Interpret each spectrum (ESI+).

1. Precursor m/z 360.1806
1. 95.9704,2%
2. 105.0335,44% C7H5O+
3. 129.0180,13% C5H5O4+
4. 149.0599,16% C9H9O2+
5. 163.0753,100% C10H11O2+
6. 164.0791,10%
7. 176.9395,2%
8. 185.0814,10% C9H13O4+
9. 204.9335,3%
10. 232.9278,10%
11. 250.9392,3%
ID: Ion C20H26NO5+, likely [M+NH4]+ of C20H22O5; structure open. Likely class: Benzene and substituted derivatives. RT = 483 s.
Possible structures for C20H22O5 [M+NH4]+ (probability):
- Di(propylene glycol) dibenzoate, CC(COCC(C)OC(=O)c1ccccc1)OC(=O)c1ccccc1 0.30
- 2-(2-benzoyloxypropoxy)propyl benzoate, CC(COC(=O)c1ccccc1)OCC(C)OC(=O)c1ccccc1 0.14
- 3-(3-benzoyloxypropoxy)propyl benzoate, O=C(OCCCOCCCOC(=O)c1ccccc1)c1ccccc1 0.08
- 2-(1-benzoyloxypropan-2-yloxy)propyl benzoate, CC(COC(=O)c1ccccc1)OC(C)COC(=O)c1ccccc1 0.07
- not listed 0.41

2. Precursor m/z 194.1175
1. 58.0656,18% C3H8N+
2. 59.0496,4% C3H7O+
3. 82.9333,2%
4. 89.0597,5%
5. 107.0489,4% C7H7O+ loss of C4H9NO
6. 107.0856,2%
7. 135.0440,55% C8H7O2+ loss of C3H9N
8. 135.0802,3% C9H11O+ loss of C2H5NO
9. 136.0474,4%
10. 138.0659,4%
11. 141.9702,5%
12. 142.9784,4%
13. 149.0592,2%
14. 161.0598,2%
15. 170.9730,10%
16. 194.1175,100% C11H16NO2+ (precursor)
ID: Composition C11H16NO2+; not identified further. RT = 493 s.
Possible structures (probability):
- 4-[2-(methylamino)propyl]benzoic acid, CNC(C)Cc1ccc(C(=O)O)cc1 as [M+H]+ 0.06
- 3,4-Methylenedioxy-N-methylamphetamine (MDMA), CNC(C)Cc1ccc2c(c1)OCO2 as [M+H]+ 0.06
- (4-carboxyphenyl)methyl-trimethylazanium, C[N+](C)(C)Cc1ccc(C(=O)O)cc1 as [M]+ 0.05
- not listed 0.83

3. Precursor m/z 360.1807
1. 84.9598,8%
2. 105.0334,34% C7H5O+
3. 129.0184,13% C5H5O4+
4. 149.0597,6% C9H9O2+
5. 158.9274,7%
6. 163.0754,100% C10H11O2+
7. 164.0786,8%
8. 176.9383,6%
9. 185.0813,2%
10. 186.9220,3%
11. 204.9334,12%
12. 214.9171,6%
13. 222.9450,2%
14. 224.9395,2%
15. 232.9281,42%
16. 250.9383,21%
ID: Composition C20H26NO5+; not identified further. RT = 473 s

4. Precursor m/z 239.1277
1. 57.0702,8% C4H9+
2. 59.0495,50% C3H7O+
3. 69.0700,6% C5H9+
4. 71.0492,5% C4H7O+
5. 81.0695,6% C6H9+
6. 84.9597,9%
7. 87.0437,7% C4H7O2+
8. 89.0596,37% C4H9O2+
9. 95.0491,9% C6H7O+
10. 95.0856,5% C7H11+
11. 99.0441,6% C5H7O2+
12. 105.0334,100% C7H5O+
13. 106.0373,5%
14. 109.0644,6% C7H9O+
15. 111.0800,7% C7H11O+
16. 123.0808,6% C8H11O+
17. 133.0861,5% C6H13O3+
18. 137.0957,5% C9H13O+
19. 139.0752,5% C8H11O2+
20. 149.0595,5% C9H9O2+ loss of C4H10O2
21. 153.0909,6% C9H13O2+ loss of C4H6O2
22. 159.1155,6% C12H15+ loss of CH4O4
23. 163.0754,78% C10H11O2+ loss of C3H8O2
24. 164.0799,7%
25. 179.0706,5% C10H11O3+ loss of C3H8O
26. 195.1228,6%
27. 221.1160,10% C13H17O3+ loss of H2O
28. 239.1267,19% C13H19O4+ (precursor)
ID: Ion C13H19O4+, likely [M+H]+ of C13H18O4; structure open. RT = 517 s.
Possible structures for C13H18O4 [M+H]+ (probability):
- 2-[2-(2-methoxyethoxy)ethoxy]-1-phenylethanone, COCCOCCOCC(=O)c1ccccc1 0.14
- 1-(2-hydroxypropoxy)propan-2-yl benzoate, CC(O)COCC(C)OC(=O)c1ccccc1 0.09
- not listed 0.77

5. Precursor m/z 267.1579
1. 59.0496,25% C3H7O+
2. 71.0495,7% C4H7O+
3. 71.0855,9% C5H11+
4. 75.0441,6% C3H7O2+
5. 78.9552,6%
6. 81.0702,15% C6H9+
7. 84.9597,6%
8. 93.0696,7% C7H9+
9. 97.0648,7% C6H9O+
10. 99.0439,40% C5H7O2+
11. 104.0594,7%
12. 107.0854,8% C8H11+
13. 109.0648,29% C7H9O+
14. 121.1010,9% C9H13+
15. 123.0802,9% C8H11O+
16. 125.0595,8% C7H9O2+
17. 125.0961,10% C8H13O+
18. 135.0801,8% C9H11O+
19. 143.1059,7% C8H15O2+
20. 149.0961,17% C10H13O+
21. 191.1069,10% C12H15O2+ loss of C3H8O2
22. 207.1390,8% C13H19O2+ loss of C2H4O2
23. 209.1171,39% C12H17O3+ loss of C3H6O
24. 231.1377,17% C15H19O2+ loss of 2 H2O
25. 249.1482,28% C15H21O3+ loss of H2O
26. 249.1823,9%
27. 267.1567,100% C15H23O4+ (precursor)
ID: Composition C15H23O4+; not identified further. RT = 538 s.
Possible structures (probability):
- Dihydroartemisinin, CC1CCC2C(C)C(O)OC3OC4(C)CCC1C32OO4 as [M+H-H2O]+ 0.06
- CC1=COC2OC3(C)CCC4C(C)CCC1C24OO3 as [M+H]+ 0.06
- not listed 0.88

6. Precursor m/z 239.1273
1. 59.0495,47% C3H7O+
2. 69.0701,5% C5H9+
3. 71.0857,4% C5H11+
4. 74.0954,4%
5. 84.9597,29%
6. 87.0440,26% C4H7O2+
7. 89.0596,32% C4H9O2+
8. 95.0493,5% C6H7O+
9. 95.0855,5% C7H11+
10. 105.0334,100% C7H5O+
11. 107.9417,4%
12. 133.0858,6% C6H13O3+
13. 158.0810,7%
14. 163.0753,75% C10H11O2+ loss of C3H8O2
15. 172.0969,31%
16. 203.1055,6% C13H15O2+ loss of 2 H2O
17. 214.9225,6%
ID: Ion C13H19O4+, likely [M+H]+ of C13H18O4; structure open. RT = 477 s.
Possible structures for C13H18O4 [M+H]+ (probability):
- 2-[2-(2-methoxyethoxy)ethoxy]-1-phenylethanone, COCCOCCOCC(=O)c1ccccc1 0.14
- 1-(2-hydroxypropoxy)propan-2-yl benzoate, CC(O)COCC(C)OC(=O)c1ccccc1 0.09
- not listed 0.77

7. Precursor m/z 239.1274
1. 57.0340,5% C3H5O+
2. 57.0704,5% C4H9+
3. 59.0495,42% C3H7O+
4. 69.0703,6% C5H9+
5. 81.0701,6% C6H9+
6. 84.9595,8%
7. 87.0442,7% C4H7O2+
8. 89.0597,25% C4H9O2+
9. 95.0492,7% C6H7O+
10. 95.0855,6% C7H11+
11. 99.0437,5% C5H7O2+
12. 105.0335,100% C7H5O+
13. 105.0699,4% C8H9+
14. 106.0367,5%
15. 107.0855,5% C8H11+
16. 109.1011,5% C8H13+
17. 119.0852,9% C9H11+
18. 123.0802,4% C8H11O+
19. 133.0855,6% C6H13O3+
20. 133.1015,5% C10H13+
21. 161.0964,4% C11H13O+ loss of C2H6O3
22. 163.0754,75% C10H11O2+ loss of C3H8O2
23. 172.0974,6%
24. 193.1238,6% C12H17O2+ loss of CH2O2
25. 195.1218,6%
26. 200.9186,8%
27. 221.1177,5% C13H17O3+ loss of H2O
28. 239.1253,14% C13H19O4+ (precursor)
ID: Ion C13H19O4+, likely [M+H]+ of C13H18O4; structure open. RT = 507 s.
Possible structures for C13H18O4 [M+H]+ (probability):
- 2-[2-(2-methoxyethoxy)ethoxy]-1-phenylethanone, COCCOCCOCC(=O)c1ccccc1 0.14
- 1-(2-hydroxypropoxy)propan-2-yl benzoate, CC(O)COCC(C)OC(=O)c1ccccc1 0.09
- not listed 0.77

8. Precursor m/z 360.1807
1. 105.0334,51% C7H5O+
2. 129.0180,22% C5H5O4+
3. 149.0595,24% C9H9O2+
4. 163.0753,100% C10H11O2+
5. 164.0794,11%
6. 185.0807,13% C9H13O4+
ID: Ion C20H26NO5+, likely [M+NH4]+ of C20H22O5; structure open. Likely class: Benzene and substituted derivatives. RT = 524 s.
Possible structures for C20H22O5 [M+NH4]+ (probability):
- Di(propylene glycol) dibenzoate, CC(COCC(C)OC(=O)c1ccccc1)OC(=O)c1ccccc1 0.30
- 2-(2-benzoyloxypropoxy)propyl benzoate, CC(COC(=O)c1ccccc1)OCC(C)OC(=O)c1ccccc1 0.14
- 3-(3-benzoyloxypropoxy)propyl benzoate, O=C(OCCCOCCCOC(=O)c1ccccc1)c1ccccc1 0.08
- 2-(1-benzoyloxypropan-2-yloxy)propyl benzoate, CC(COC(=O)c1ccccc1)OC(C)COC(=O)c1ccccc1 0.07
- not listed 0.41

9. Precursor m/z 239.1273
1. 59.0496,41% C3H7O+
2. 71.0856,6% C5H11+
3. 81.0700,8% C6H9+
4. 83.0856,6% C6H11+
5. 84.9599,7%
6. 85.1013,4% C6H13+
7. 87.0440,7% C4H7O2+
8. 87.8727,4%
9. 89.0598,35% C4H9O2+
10. 93.0695,7% C7H9+
11. 95.0491,7% C6H7O+
12. 95.0855,7% C7H11+
13. 99.0440,5% C5H7O2+
14. 105.0334,87% C7H5O+
15. 107.0702,4%
16. 109.1015,6% C8H13+
17. 117.0903,5% C6H13O2+
18. 123.0803,8% C8H11O+
19. 133.0864,6% C6H13O3+
20. 149.0594,8% C9H9O2+ loss of C4H10O2
21. 163.0753,100% C10H11O2+ loss of C3H8O2
22. 164.0788,10%
23. 172.0973,6%
24. 195.1226,7%
25. 216.9180,5%
26. 221.1176,7% C13H17O3+ loss of H2O
27. 239.1262,21% C13H19O4+ (precursor)
ID: Ion C13H19O4+, likely [M+H]+ of C13H18O4; structure open. Likely class: Benzene and substituted derivatives. RT = 528 s

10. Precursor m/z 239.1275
1. 55.9345,4%
2. 57.0702,6% C4H9+
3. 59.0495,45% C3H7O+
4. 81.0699,7% C6H9+
5. 83.0860,5% C6H11+
6. 84.9593,7%
7. 87.0440,16% C4H7O2+
8. 89.0597,28% C4H9O2+
9. 95.0488,6% C6H7O+
10. 95.0856,6% C7H11+
11. 99.0441,5% C5H7O2+
12. 105.0334,84% C7H5O+
13. 106.0370,5%
14. 109.1009,6% C8H13+
15. 110.1403,4%
16. 111.0804,5% C7H11O+
17. 123.0799,5% C8H11O+
18. 133.0858,6% C6H13O3+
19. 133.1010,6% C10H13+
20. 153.0908,4% C9H13O2+ loss of C4H6O2
21. 163.0754,100% C10H11O2+ loss of C3H8O2
22. 164.0785,6%
23. 168.1054,5%
24. 172.0973,9%
25. 195.1223,5%
26. 203.1046,5% C13H15O2+ loss of 2 H2O
27. 221.1170,5% C13H17O3+ loss of H2O
28. 239.1250,8% C13H19O4+ (precursor)
ID: Ion C13H19O4+, likely [M+H]+ of C13H18O4; structure open. RT = 487 s.
Possible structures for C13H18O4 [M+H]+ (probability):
- 2-[2-(2-methoxyethoxy)ethoxy]-1-phenylethanone, COCCOCCOCC(=O)c1ccccc1 0.14
- 1-(2-hydroxypropoxy)propan-2-yl benzoate, CC(O)COCC(C)OC(=O)c1ccccc1 0.09
- not listed 0.77

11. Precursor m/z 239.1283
1. 55.0546,4%
2. 57.0704,5% C4H9+
3. 59.0496,51% C3H7O+
4. 69.0701,5% C5H9+
5. 81.0699,7% C6H9+
6. 84.9597,10%
7. 89.0596,36% C4H9O2+
8. 90.9769,5%
9. 95.0490,7% C6H7O+
10. 95.0856,16% C7H11+
11. 99.0439,6% C5H7O2+
12. 99.0803,4% C6H11O+
13. 105.0334,100% C7H5O+
14. 106.0364,4%
15. 107.0856,4% C8H11+
16. 109.0648,6% C7H9O+
17. 111.0805,4% C7H11O+
18. 123.0804,5% C8H11O+
19. 133.0857,9% C6H13O3+
20. 133.1015,4% C10H13+
21. 151.1111,5% C10H15O+ loss of C3H4O3
22. 163.0753,78% C10H11O2+ loss of C3H8O2
23. 172.0974,6%
24. 180.0643,5%
25. 221.1174,5% C13H17O3+ loss of H2O
26. 226.1856,4%
27. 227.0022,4%
28. 239.1260,5% C13H19O4+ (precursor)
ID: Ion C13H19O4+, likely [M+H]+ of C13H18O4; structure open. Likely class: Benzene and substituted derivatives. RT = 497 s.
Possible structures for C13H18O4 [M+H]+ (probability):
- 1-(2-hydroxypropoxy)propan-2-yl benzoate, CC(O)COCC(C)OC(=O)c1ccccc1 0.10
- not listed 0.90

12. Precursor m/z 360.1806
1. 105.0335,43% C7H5O+
2. 129.0183,17% C5H5O4+
3. 149.0599,20% C9H9O2+
4. 163.0754,100% C10H11O2+
5. 164.0789,10%
6. 185.0807,8% C9H13O4+
7. 225.9831,2%
8. 232.9274,8%
9. 333.8430,2%
ID: Ion C20H26NO5+, likely [M+NH4]+ of C20H22O5; structure open. Likely class: Benzene and substituted derivatives. RT = 494 s.
Possible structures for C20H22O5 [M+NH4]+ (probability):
- Di(propylene glycol) dibenzoate, CC(COCC(C)OC(=O)c1ccccc1)OC(=O)c1ccccc1 0.30
- 2-(2-benzoyloxypropoxy)propyl benzoate, CC(COC(=O)c1ccccc1)OCC(C)OC(=O)c1ccccc1 0.14
- 3-(3-benzoyloxypropoxy)propyl benzoate, O=C(OCCCOCCCOC(=O)c1ccccc1)c1ccccc1 0.08
- 2-(1-benzoyloxypropan-2-yloxy)propyl benzoate, CC(COC(=O)c1ccccc1)OC(C)COC(=O)c1ccccc1 0.07
- not listed 0.41

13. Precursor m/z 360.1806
1. 105.0333,43% C7H5O+
2. 129.0181,17% C5H5O4+
3. 149.0597,25% C9H9O2+
4. 163.0754,100% C10H11O2+
5. 164.0788,9%
6. 185.0804,5% C9H13O4+
7. 232.9291,5%
8. 286.8058,2%
9. 330.7523,2%
ID: Ion C20H26NO5+, likely [M+NH4]+ of C20H22O5; structure open. Likely class: Benzene and substituted derivatives. RT = 504 s.
Possible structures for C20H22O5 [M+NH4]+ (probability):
- Di(propylene glycol) dibenzoate, CC(COCC(C)OC(=O)c1ccccc1)OC(=O)c1ccccc1 0.30
- 2-(2-benzoyloxypropoxy)propyl benzoate, CC(COC(=O)c1ccccc1)OCC(C)OC(=O)c1ccccc1 0.14
- 3-(3-benzoyloxypropoxy)propyl benzoate, O=C(OCCCOCCCOC(=O)c1ccccc1)c1ccccc1 0.08
- 2-(1-benzoyloxypropan-2-yloxy)propyl benzoate, CC(COC(=O)c1ccccc1)OC(C)COC(=O)c1ccccc1 0.07
- not listed 0.41

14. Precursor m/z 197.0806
1. 73.0286,33% C3H5O2+
2. 81.0701,7% C6H9+
3. 85.0282,28% C4H5O2+
4. 95.0490,9% C6H7O+
5. 95.0852,19% C7H11+
6. 105.0334,33% C7H5O+ loss of C3H8O3
7. 113.9634,19%
8. 123.0803,38% C8H11O+ loss of C2H2O3
9. 125.0599,27% C7H9O2+ loss of C3H4O2
10. 126.9553,26%
11. 127.0391,18% C6H7O3+ loss of C4H6O
12. 131.9504,15%
13. 133.1007,7%
14. 137.0594,21% C8H9O2+ loss of C2H4O2
15. 140.0709,38%
16. 144.9659,8%
17. 145.0495,10% C6H9O4+ loss of C4H4
18. 149.9612,27%
19. 150.0546,25%
20. 151.0391,100% C8H7O3+ loss of C2H6O
21. 151.0752,27% C9H11O2+ loss of CH2O2
22. 151.1115,8%
23. 161.0958,7%
24. 172.9770,24%
25. 178.0495,26%
26. 179.0698,38% C10H11O3+ loss of H2O
27. 179.1066,18%
28. 197.0803,20% C10H13O4+ (precursor)
ID: Composition C10H13O4+; not identified further. RT = 486 s.
Possible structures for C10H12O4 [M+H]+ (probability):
- Cantharidin, CC12C(=O)OC(=O)C1(C)C1CCC2O1 0.10
- Xanthoxylin, COc1cc(O)c(C(C)=O)c(OC)c1 0.06
- 4-ethoxy-2-hydroxy-6-methylbenzoic acid, CCOc1cc(C)c(C(=O)O)c(O)c1 0.04
- not listed 0.80

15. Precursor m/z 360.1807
1. 56.9020,2%
2. 59.9192,2%
3. 105.0335,44% C7H5O+
4. 106.0364,3%
5. 129.0181,22% C5H5O4+
6. 149.0599,30% C9H9O2+
7. 158.1076,3%
8. 163.0753,100% C10H11O2+
9. 164.0783,7%
10. 185.0806,6% C9H13O4+
11. 205.1206,3%
12. 232.9282,3%
13. 358.4359,3%
ID: Ion C20H26NO5+, likely [M+NH4]+ of C20H22O5; structure open. Likely class: Benzene and substituted derivatives. RT = 534 s.
Possible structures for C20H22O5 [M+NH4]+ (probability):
- Di(propylene glycol) dibenzoate, CC(COCC(C)OC(=O)c1ccccc1)OC(=O)c1ccccc1 0.30
- 2-(2-benzoyloxypropoxy)propyl benzoate, CC(COC(=O)c1ccccc1)OCC(C)OC(=O)c1ccccc1 0.14
- 3-(3-benzoyloxypropoxy)propyl benzoate, O=C(OCCCOCCCOC(=O)c1ccccc1)c1ccccc1 0.08
- 2-(1-benzoyloxypropan-2-yloxy)propyl benzoate, CC(COC(=O)c1ccccc1)OC(C)COC(=O)c1ccccc1 0.07
- not listed 0.41

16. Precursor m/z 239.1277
1. 57.0703,7% C4H9+
2. 59.0496,54% C3H7O+
3. 69.0702,6% C5H9+
4. 71.0857,10% C5H11+
5. 81.0694,6% C6H9+
6. 84.9599,7%
7. 87.0439,11% C4H7O2+
8. 89.0597,28% C4H9O2+
9. 91.0544,6% C7H7+
10. 95.0491,10% C6H7O+
11. 95.0855,10% C7H11+
12. 105.0337,100% C7H5O+
13. 109.0644,5% C7H9O+
14. 109.1011,6% C8H13+
15. 119.0854,7% C9H11+
16. 123.0805,5% C8H11O+
17. 133.0853,10% C6H13O3+
18. 133.1013,5% C10H13+
19. 161.0960,7% C11H13O+ loss of C2H6O3
20. 163.0755,91% C10H11O2+ loss of C3H8O2
21. 164.0788,9%
22. 172.0966,8%
23. 193.1225,7% C12H17O2+ loss of CH2O2
24. 195.1220,7%
25. 203.1080,6% C13H15O2+ loss of 2 H2O
26. 221.1185,6% C13H17O3+ loss of H2O
27. 221.1530,5%
28. 239.1256,10% C13H19O4+ (precursor)
ID: Ion C13H19O4+, likely [M+H]+ of C13H18O4; structure open. RT = 538 s.
Possible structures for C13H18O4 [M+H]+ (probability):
- 2-[2-(2-methoxyethoxy)ethoxy]-1-phenylethanone, COCCOCCOCC(=O)c1ccccc1 0.14
- 1-(2-hydroxypropoxy)propan-2-yl benzoate, CC(O)COCC(C)OC(=O)c1ccccc1 0.09
- not listed 0.77

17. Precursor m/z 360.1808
1. 84.9244,3%
2. 105.0335,46% C7H5O+
3. 129.0184,21% C5H5O4+
4. 139.0751,3%
5. 149.0597,22% C9H9O2+
6. 150.0633,3%
7. 163.0754,100% C10H11O2+
8. 164.0788,12%
9. 185.0810,10% C9H13O4+
10. 195.1966,3%
11. 195.2409,2%
12. 232.9272,4%
ID: Ion C20H26NO5+, likely [M+NH4]+ of C20H22O5; structure open. Likely class: Benzene and substituted derivatives. RT = 514 s.
Possible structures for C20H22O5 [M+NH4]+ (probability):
- Di(propylene glycol) dibenzoate, CC(COCC(C)OC(=O)c1ccccc1)OC(=O)c1ccccc1 0.30
- 2-(2-benzoyloxypropoxy)propyl benzoate, CC(COC(=O)c1ccccc1)OCC(C)OC(=O)c1ccccc1 0.14
- 3-(3-benzoyloxypropoxy)propyl benzoate, O=C(OCCCOCCCOC(=O)c1ccccc1)c1ccccc1 0.08
- 2-(1-benzoyloxypropan-2-yloxy)propyl benzoate, CC(COC(=O)c1ccccc1)OC(C)COC(=O)c1ccccc1 0.07
- not listed 0.41

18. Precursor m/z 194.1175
1. 58.0655,18% C3H8N+
2. 59.0495,2% C3H7O+
3. 89.0597,5%
4. 107.0490,2% C7H7O+ loss of C4H9NO
5. 109.9585,2%
6. 133.0648,2%
7. 135.0439,52% C8H7O2+ loss of C3H9N
8. 135.0802,2%
9. 136.0474,4%
10. 138.0660,3%
11. 141.9703,5%
12. 142.9780,5%
13. 149.0958,2%
14. 170.9733,8%
15. 194.1174,100% C11H16NO2+ (precursor)
ID: Composition C11H16NO2+; not identified further. RT = 483 s.
Possible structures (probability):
- 4-[2-(methylamino)propyl]benzoic acid, CNC(C)Cc1ccc(C(=O)O)cc1 as [M+H]+ 0.06
- 3,4-Methylenedioxy-N-methylamphetamine (MDMA), CNC(C)Cc1ccc2c(c1)OCO2 as [M+H]+ 0.06
- (4-carboxyphenyl)methyl-trimethylazanium, C[N+](C)(C)Cc1ccc(C(=O)O)cc1 as [M]+ 0.05
- not listed 0.83

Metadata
MS platform: Q Exactive
Study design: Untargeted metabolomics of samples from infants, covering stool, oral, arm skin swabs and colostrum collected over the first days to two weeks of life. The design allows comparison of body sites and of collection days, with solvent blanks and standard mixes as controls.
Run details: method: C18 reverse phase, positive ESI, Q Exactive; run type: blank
